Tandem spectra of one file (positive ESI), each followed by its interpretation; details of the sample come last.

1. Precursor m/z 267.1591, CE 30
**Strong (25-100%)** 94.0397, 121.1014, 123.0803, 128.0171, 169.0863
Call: The ion is C15H23O4+. (p = 0.97). Observed at 154 s.
Structure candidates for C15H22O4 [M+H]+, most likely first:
  18% CC(=O)C=CC12OC1(C)C(OC(C)=O)CCC2(C)C
  82% other
Peak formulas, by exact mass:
  121.1014 C9H13+ loss of C6H10O4
  123.0803 C8H11O+ loss of C7H12O3
  169.0863 C9H13O3+ loss of C6H10O

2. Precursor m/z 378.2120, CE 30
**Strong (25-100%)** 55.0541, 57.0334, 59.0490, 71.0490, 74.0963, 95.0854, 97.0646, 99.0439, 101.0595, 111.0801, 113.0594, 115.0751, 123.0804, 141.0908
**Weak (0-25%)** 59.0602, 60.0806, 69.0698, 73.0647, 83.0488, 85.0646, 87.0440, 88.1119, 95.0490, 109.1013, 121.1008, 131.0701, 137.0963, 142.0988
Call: Ion formula probably C17H32NO8+. (p = 0.59). Observed at 155 s.
Peak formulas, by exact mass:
  55.0541 C4H7+
  57.0334 C3H5O+
  59.0490 C3H7O+
  60.0806 C3H10N+
  69.0698 C5H9+
  71.0490 C4H7O+
  73.0647 C4H9O+
  74.0963 C4H12N+
  83.0488 C5H7O+
  85.0646 C5H9O+
  87.0440 C4H7O2+
  88.1119 C5H14N+
  95.0490 C6H7O+
  95.0854 C7H11+
  97.0646 C6H9O+
  99.0439 C5H7O2+
  101.0595 C5H9O2+
  109.1013 C8H13+
  111.0801 C7H11O+
  113.0594 C6H9O2+
  115.0751 C6H11O2+
  121.1008 C9H13+
  123.0804 C8H11O+
  131.0701 C6H11O3+
  137.0963 C9H13O+
  141.0908 C8H13O2+

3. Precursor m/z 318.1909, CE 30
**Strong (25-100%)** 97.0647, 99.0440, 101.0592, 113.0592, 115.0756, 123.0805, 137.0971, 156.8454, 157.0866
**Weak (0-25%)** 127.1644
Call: Ion formula probably C15H28NO6+. (p = 0.87). Observed at 155 s.
Peak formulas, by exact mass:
  97.0647 C6H9O+
  99.0440 C5H7O2+
  101.0592 C5H9O2+
  113.0592 C6H9O2+
  115.0756 C6H11O2+
  123.0805 C8H11O+ loss of C7H17NO5
  157.0866 C8H13O3+ loss of C7H15NO3

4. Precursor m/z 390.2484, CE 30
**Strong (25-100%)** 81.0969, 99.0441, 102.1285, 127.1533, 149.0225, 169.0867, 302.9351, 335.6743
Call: Not annotated. Observed at 155 s.

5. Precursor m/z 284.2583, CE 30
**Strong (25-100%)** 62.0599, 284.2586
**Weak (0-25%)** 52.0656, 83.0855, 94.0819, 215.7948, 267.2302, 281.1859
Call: Fragments are those of a N-acylethanolamine. Mass fits NAE 15:1, C17H33NO2, as [M+H]+. Observed at 155 s.
Peak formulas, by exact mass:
  62.0599 C2H8NO+
  83.0855 C6H11+
  284.2586 C17H34NO2+ (precursor)

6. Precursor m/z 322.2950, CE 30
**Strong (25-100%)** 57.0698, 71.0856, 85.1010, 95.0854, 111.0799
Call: The ion is C17H40NO4+. Another ion of the same compound would help confirm this. (p = 0.96). Observed at 156 s.
Peak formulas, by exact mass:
  57.0698 C4H9+
  71.0856 C5H11+
  85.1010 C6H13+
  95.0854 C7H11+
  111.0799 C7H11O+

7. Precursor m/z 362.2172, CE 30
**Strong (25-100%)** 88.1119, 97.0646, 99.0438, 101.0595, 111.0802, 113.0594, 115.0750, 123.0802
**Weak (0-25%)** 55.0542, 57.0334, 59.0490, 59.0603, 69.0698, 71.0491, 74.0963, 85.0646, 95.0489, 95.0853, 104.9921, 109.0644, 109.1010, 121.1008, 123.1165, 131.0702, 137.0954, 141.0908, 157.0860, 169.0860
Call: The ion is C17H32NO7+. (p = 0.97). Observed at 156 s.
Peak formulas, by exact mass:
  55.0542 C4H7+
  57.0334 C3H5O+
  59.0490 C3H7O+
  69.0698 C5H9+
  71.0491 C4H7O+
  85.0646 C5H9O+
  95.0489 C6H7O+
  95.0853 C7H11+
  97.0646 C6H9O+
  99.0438 C5H7O2+
  101.0595 C5H9O2+
  109.0644 C7H9O+
  109.1010 C8H13+
  111.0802 C7H11O+
  113.0594 C6H9O2+
  115.0750 C6H11O2+
  121.1008 C9H13+
  123.0802 C8H11O+
  123.1165 C9H15+
  131.0702 C6H11O3+
  137.0954 C9H13O+
  141.0908 C8H13O2+
  157.0860 C8H13O3+
  169.0860 C9H13O3+ loss of C8H19NO4

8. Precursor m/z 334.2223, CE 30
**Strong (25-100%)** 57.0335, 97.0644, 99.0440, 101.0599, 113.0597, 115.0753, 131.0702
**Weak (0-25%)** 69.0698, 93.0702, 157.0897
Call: The ion is C16H32NO6+. (p = 0.95). Observed at 157 s.
Peak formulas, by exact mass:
  57.0335 C3H5O+
  69.0698 C5H9+
  93.0702 C7H9+
  97.0644 C6H9O+
  99.0440 C5H7O2+
  101.0599 C5H9O2+
  113.0597 C6H9O2+
  115.0753 C6H11O2+
  131.0702 C6H11O3+

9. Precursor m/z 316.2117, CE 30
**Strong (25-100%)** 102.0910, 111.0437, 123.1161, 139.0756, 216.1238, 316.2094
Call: The ion is C16H30NO5+. (p = 0.97). Observed at 157 s.
Structure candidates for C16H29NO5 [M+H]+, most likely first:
  34% COC(=O)CCC(=O)OCCN1C(C)(C)CC(O)CC1(C)C
  66% other
Peak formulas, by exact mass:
  102.0910 C5H12NO+
  111.0437 C6H7O2+
  123.1161 C9H15+ loss of C7H15NO5
  139.0756 C8H11O2+ loss of C8H19NO3
  316.2094 C16H30NO5+ (precursor)

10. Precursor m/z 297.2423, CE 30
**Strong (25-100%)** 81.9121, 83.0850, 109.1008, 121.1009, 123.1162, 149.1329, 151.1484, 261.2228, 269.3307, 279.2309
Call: The ion is C18H33O3+. (p = 0.98). Observed at 157 s.
Structure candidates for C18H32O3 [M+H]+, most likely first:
  29% Rhizobialide, CCCCCCC(=O)CCCCCCCC1CCC(=O)O1
  71% other
Peak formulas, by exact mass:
  83.0850 C6H11+
  109.1008 C8H13+ loss of C10H20O3
  121.1009 C9H13+ loss of C9H20O3
  123.1162 C9H15+ loss of C9H18O3
  149.1329 C11H17+ loss of C7H16O3
  151.1484 C11H19+ loss of C7H14O3
  279.2309 C18H31O2+ loss of H2O

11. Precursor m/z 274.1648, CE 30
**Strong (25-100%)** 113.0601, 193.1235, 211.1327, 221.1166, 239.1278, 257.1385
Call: Ion C13H24NO5+, likely [M+NH4]+ of C13H20O5; structure open. (p = 0.99). Observed at 158 s.
Peak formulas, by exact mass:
  113.0601 C6H9O2+ loss of C7H15NO3
  211.1327 C12H19O3+ loss of CH5NO2
  221.1166 C13H17O3+ loss of 2 H2O + NH3
  239.1278 C13H19O4+ loss of H2O + NH3
  257.1385 C13H21O5+ loss of NH3

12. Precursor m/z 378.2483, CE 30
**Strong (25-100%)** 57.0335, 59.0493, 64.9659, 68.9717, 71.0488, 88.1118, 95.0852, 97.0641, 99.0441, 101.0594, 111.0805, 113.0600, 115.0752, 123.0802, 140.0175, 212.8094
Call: The ion is C18H36NO7+. (p = 0.96). Observed at 159 s.
Peak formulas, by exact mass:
  57.0335 C3H5O+
  59.0493 C3H7O+
  71.0488 C4H7O+
  88.1118 C5H14N+
  95.0852 C7H11+
  97.0641 C6H9O+
  99.0441 C5H7O2+
  101.0594 C5H9O2+
  111.0805 C7H11O+
  113.0600 C6H9O2+
  115.0752 C6H11O2+
  123.0802 C8H11O+

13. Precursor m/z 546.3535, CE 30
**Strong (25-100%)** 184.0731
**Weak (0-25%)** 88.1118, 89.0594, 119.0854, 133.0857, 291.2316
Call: The ion is C28H53NO7P+. Class: Glycerophospholipids. (p = 0.99). Observed at 159 s.
Peak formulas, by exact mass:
  119.0854 C9H11+
  184.0731 C5H15NO4P+

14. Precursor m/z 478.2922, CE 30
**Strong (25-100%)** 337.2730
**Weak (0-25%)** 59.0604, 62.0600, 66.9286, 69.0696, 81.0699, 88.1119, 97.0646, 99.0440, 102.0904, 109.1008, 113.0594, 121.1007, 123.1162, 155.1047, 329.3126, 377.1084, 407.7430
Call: Lipid: LPE 18:2 (C23H44NO7P, [M+H]+). Double-bond position and branching are not determined. Observed at 159 s.
Peak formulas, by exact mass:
  62.0600 C2H8NO+
  69.0696 C5H9+
  81.0699 C6H9+
  88.1119 C5H14N+
  97.0646 C6H9O+
  99.0440 C5H7O2+
  102.0904 C5H12NO+
  109.1008 C8H13+
  113.0594 C6H9O2+
  121.1007 C9H13+
  123.1162 C9H15+
  337.2730 C21H37O3+ loss of C2H8NO4P

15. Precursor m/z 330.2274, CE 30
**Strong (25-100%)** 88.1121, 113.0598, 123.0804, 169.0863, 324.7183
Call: The ion is C17H32NO5+. (p = 0.97). Observed at 160 s.
Peak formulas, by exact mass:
  88.1121 C5H14N+
  113.0598 C6H9O2+
  123.0804 C8H11O+
  169.0863 C9H13O3+ loss of C8H19NO2

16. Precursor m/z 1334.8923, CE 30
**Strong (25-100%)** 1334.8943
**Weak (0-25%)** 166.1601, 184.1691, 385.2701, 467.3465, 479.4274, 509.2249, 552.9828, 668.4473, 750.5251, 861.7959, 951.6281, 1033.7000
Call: No annotation. Observed at 160 s.

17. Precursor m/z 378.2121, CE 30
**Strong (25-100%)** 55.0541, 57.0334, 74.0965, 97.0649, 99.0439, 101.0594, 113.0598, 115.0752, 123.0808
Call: The ion is C17H32NO8+. (p = 0.98). Observed at 161 s.
Peak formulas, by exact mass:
  55.0541 C4H7+
  57.0334 C3H5O+
  97.0649 C6H9O+
  99.0439 C5H7O2+
  101.0594 C5H9O2+
  113.0598 C6H9O2+
  115.0752 C6H11O2+
  123.0808 C8H11O+

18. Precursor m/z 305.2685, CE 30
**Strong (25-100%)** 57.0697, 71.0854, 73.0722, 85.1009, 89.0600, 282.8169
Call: Ion C17H37O4+, likely [M+H]+ of C17H36O4; structure open. Class: Organooxygen compounds. (p = 0.96). Observed at 161 s.
Structure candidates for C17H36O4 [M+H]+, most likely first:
  17% 2-[2-(2-undecoxyethoxy)ethoxy]ethanol, CCCCCCCCCCCOCCOCCOCCO
  13% 2-[2-[2-(8-methyldecoxy)ethoxy]ethoxy]ethanol, CCC(C)CCCCCCCOCCOCCOCCO
  70% other
Peak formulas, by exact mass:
  57.0697 C4H9+
  71.0854 C5H11+
  85.1009 C6H13+

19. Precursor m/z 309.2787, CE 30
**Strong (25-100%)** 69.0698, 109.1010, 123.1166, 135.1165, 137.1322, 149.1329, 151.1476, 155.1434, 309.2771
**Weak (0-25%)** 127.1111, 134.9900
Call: The ion is C20H37O2+. (p = 1.00). Observed at 162 s.
Peak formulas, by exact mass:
  69.0698 C5H9+
  109.1010 C8H13+
  123.1166 C9H15+ loss of C11H22O2
  127.1111 C8H15O+ loss of C12H22O
  135.1165 C10H15+ loss of C10H22O2
  137.1322 C10H17+ loss of C10H20O2
  149.1329 C11H17+ loss of C9H20O2
  151.1476 C11H19+ loss of C9H18O2
  155.1434 C10H19O+ loss of C10H18O
  309.2771 C20H37O2+ (precursor)

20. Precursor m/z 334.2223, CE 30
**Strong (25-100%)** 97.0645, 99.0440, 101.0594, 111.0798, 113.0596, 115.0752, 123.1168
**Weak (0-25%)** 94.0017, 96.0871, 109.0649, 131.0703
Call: The ion is C16H32NO6+. (p = 0.95). Observed at 163 s.
Peak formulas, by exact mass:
  97.0645 C6H9O+
  99.0440 C5H7O2+
  101.0594 C5H9O2+
  109.0649 C7H9O+
  111.0798 C7H11O+
  113.0596 C6H9O2+
  115.0752 C6H11O2+
  123.1168 C9H15+
  131.0703 C6H11O3+

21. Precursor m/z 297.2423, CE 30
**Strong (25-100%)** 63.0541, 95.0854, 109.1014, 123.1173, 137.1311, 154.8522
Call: The ion is C18H33O3+. (p = 0.93). Observed at 163 s.
Peak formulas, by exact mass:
  95.0854 C7H11+
  109.1014 C8H13+ loss of C10H20O3
  123.1173 C9H15+ loss of C9H18O3

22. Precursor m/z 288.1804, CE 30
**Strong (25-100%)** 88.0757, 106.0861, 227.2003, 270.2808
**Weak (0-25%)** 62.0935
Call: The ion is C14H26NO5+. (p = 0.90). Observed at 163 s.
Peak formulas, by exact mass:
  88.0757 C4H10NO+
  106.0861 C4H12NO2+ loss of C10H14O3

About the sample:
Species: Caenorhabditis elegans
Instrument: Thermo Orbitrap ID-X Tribrid
Medium: NGM plates with OP50, 51 mM NaCl
Method: positive mode lipidomics, C18
Time: day 1 adult
Material: whole worms (day 1 adults)
Genotype: osm-8(dr170) mutant
Sample: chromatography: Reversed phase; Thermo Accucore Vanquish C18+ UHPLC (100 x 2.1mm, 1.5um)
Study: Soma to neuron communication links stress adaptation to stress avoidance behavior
